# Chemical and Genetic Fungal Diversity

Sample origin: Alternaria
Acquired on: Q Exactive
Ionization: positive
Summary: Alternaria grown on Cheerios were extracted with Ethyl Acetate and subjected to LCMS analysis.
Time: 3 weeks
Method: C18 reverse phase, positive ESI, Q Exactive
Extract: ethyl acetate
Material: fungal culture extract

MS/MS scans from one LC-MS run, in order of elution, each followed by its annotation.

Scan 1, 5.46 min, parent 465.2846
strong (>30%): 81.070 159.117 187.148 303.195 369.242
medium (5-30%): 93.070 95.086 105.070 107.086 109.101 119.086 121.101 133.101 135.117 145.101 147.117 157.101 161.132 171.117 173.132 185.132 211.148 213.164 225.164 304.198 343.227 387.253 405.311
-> Composition C26H41O7+; not identified further.
Assigned peaks: 81.070: C6H9+ | 93.070: C7H9+ | 95.086: C7H11+ | 105.070: C8H9+ | 107.086: C8H11+ | 109.101: C8H13+ | 119.086: C9H11+ | 135.117: C10H15+ | 145.101: C11H13+ | 147.117: C11H15+ | 157.101: C12H13+ | 159.117: C12H15+ | 161.132: C12H17+ | 171.117: C13H15+ | 173.132: C13H17+ | 185.132: C14H17+ | 187.148: C14H19+ | 211.148: C16H19+ | 213.164: C16H21+ | 225.164: C17H21+ | 303.195: C19H27O3+ loss of C7H14O4 | 343.227: C22H31O3+ loss of C4H10O4 | 369.242: C24H33O3+ loss of C2H8O4 | 387.253: C24H35O4+ loss of C2H6O3

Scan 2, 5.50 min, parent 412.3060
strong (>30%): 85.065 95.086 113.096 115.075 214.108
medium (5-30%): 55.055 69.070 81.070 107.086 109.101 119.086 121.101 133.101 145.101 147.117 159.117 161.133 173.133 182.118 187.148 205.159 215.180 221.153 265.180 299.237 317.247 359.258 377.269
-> Composition C23H42NO5+; not identified further.
Assigned peaks: 55.055: C4H7+ | 69.070: C5H9+ | 81.070: C6H9+ | 85.065: C5H9O+ | 95.086: C7H11+ | 107.086: C8H11+ | 109.101: C8H13+ | 113.096: C7H13O+ | 115.075: C6H11O2+ | 119.086: C9H11+ | 145.101: C11H13+ | 147.117: C11H15+ | 159.117: C12H15+ | 161.133: C12H17+ | 173.133: C13H17+ | 182.118: C10H16NO2+ | 187.148: C14H19+ | 205.159: C14H21O+ | 214.108: C10H16NO4+ loss of C13H26O | 215.180: C16H23+ loss of C7H19NO5 | 221.153: C14H21O2+ loss of C9H21NO3 | 265.180: C16H25O3+ loss of C7H17NO2 | 299.237: C21H31O+ loss of C2H11NO4 | 317.247: C21H33O2+ loss of C2H9NO3 | 359.258: C23H35O3+ loss of 2 H2O + NH3 | 377.269: C23H37O4+ loss of H2O + NH3

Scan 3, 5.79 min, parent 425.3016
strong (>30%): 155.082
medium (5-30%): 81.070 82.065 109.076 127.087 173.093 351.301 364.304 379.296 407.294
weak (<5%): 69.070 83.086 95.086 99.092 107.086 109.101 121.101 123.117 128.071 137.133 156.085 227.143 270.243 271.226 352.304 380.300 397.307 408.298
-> Best ion formula, uncertain: C23H41N2O5+.
Assigned peaks: 69.070: C5H9+ | 81.070: C6H9+ | 82.065: C5H8N+ | 95.086: C7H11+ | 99.092: C5H11N2+ | 109.076: C6H9N2+ | 127.087: C6H11N2O+ | 155.082: C7H11N2O2+ | 173.093: C7H13N2O3+ | 271.226: C16H31O3+ loss of C7H10N2O2 | 351.301: C21H39N2O2+ loss of C2H2O3 | 379.296: C22H39N2O3+ loss of CH2O2
